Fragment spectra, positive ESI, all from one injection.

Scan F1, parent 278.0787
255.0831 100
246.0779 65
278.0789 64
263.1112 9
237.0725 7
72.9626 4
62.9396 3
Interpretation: No annotation. Retention 277 s.

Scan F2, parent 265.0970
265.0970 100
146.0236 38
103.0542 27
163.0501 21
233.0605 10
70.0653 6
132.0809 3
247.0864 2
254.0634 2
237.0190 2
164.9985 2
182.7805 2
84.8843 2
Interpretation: The ion is C16H13N2O2+. Estimated probability 1.00. Retention 278 s.
Peak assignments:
- 103.0542: C8H7+
- 163.0501: C8H7N2O2+
- 247.0864: C16H11N2O+ (loss of H2O)
- 265.0970: precursor

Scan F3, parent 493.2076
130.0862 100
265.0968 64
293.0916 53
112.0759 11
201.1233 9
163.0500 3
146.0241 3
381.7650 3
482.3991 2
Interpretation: [M+H]+ of C26H28N4O6; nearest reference CC(NC(=O)C(Cc1ccccc1)n1c(=O)[nH]c2ccccc2c1=O)C(=O)N1CCC(C(=O)O)CC1, or a close isomer. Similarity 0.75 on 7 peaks. Retention 275 s.
Peak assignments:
- 112.0759: C6H10NO+
- 130.0862: C6H12NO2+
- 163.0500: C8H7N2O2+
- 201.1233: C9H17N2O3+
- 265.0968: C16H13N2O2+
- 293.0916: C17H13N2O3+

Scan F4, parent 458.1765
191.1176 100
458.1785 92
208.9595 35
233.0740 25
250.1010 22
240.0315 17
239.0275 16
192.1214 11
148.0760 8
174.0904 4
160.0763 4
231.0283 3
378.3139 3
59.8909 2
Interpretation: No confident match or formula. Retention 272 s.

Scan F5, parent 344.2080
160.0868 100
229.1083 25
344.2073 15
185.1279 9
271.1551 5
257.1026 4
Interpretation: Likely formula C18H25N5O2 ([M+H]+, ion C18H26N5O2+). Estimated probability 1.00. Retention 275 s.
Peak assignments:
- 160.0868: C9H10N3+
- 185.1279: C9H17N2O2+
- 229.1083: C12H13N4O+
- 257.1026: C13H13N4O2+ (loss of C5H13N)
- 271.1551: C15H19N4O+ (loss of C3H7NO)
- 344.2073: precursor
Chance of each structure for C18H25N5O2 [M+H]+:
- CC(C)CCNC(=O)C(C)NC(=O)N1CCn2c1nc1ccccc12: 0.47
- not listed: 0.53

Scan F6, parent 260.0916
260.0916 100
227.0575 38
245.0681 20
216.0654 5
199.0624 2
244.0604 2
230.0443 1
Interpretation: C14H13NO4, seen as [M+H]+. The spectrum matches Skimmianine, COc1ccc2c(OC)c3ccoc3nc2c1OC (MSI level 2). Isomers are not excluded. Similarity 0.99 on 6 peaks. Retention 270 s.
Peak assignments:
- 216.0654: C12H10NO3+ (loss of C2H4O)
- 227.0575: C13H9NO3+•
- 230.0443: C12H8NO4+ (loss of C2H6)
- 244.0604: C13H10NO4+ (loss of CH4)
- 245.0681: C13H11NO4+•
- 260.0916: precursor

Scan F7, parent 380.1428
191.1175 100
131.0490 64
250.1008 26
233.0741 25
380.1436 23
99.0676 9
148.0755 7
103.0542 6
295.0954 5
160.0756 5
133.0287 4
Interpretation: Level 3: C21H21N3O2S | [M+H]+ | O=C(C=Cc1ccccc1)NC(=S)N1CC2CC(C1)c1cccc(=O)n1C2 or isomer. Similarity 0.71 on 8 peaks. Retention 271 s.
Peak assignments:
- 103.0542: C8H7+
- 131.0490: C9H7O+
- 148.0755: C9H10NO+
- 160.0756: C10H10NO+
- 191.1175: C11H15N2O+
- 233.0741: C12H13N2OS+
- 250.1008: C12H16N3OS+
- 380.1436: precursor

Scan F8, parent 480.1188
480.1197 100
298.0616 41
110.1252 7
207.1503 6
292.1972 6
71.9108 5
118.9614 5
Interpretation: Unassigned. Retention 271 s.

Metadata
Acquired on: Q Exactive
Preparation in this study: Natural product library mixture, with and without UV exposure, analysed by LC-MS on a Q Exactive.
Sample metadata: treatment: no UV (control); material: natural products mixture
Project: NIH Natural products mixture exposed to UV light
Tags: Natural Products
Repository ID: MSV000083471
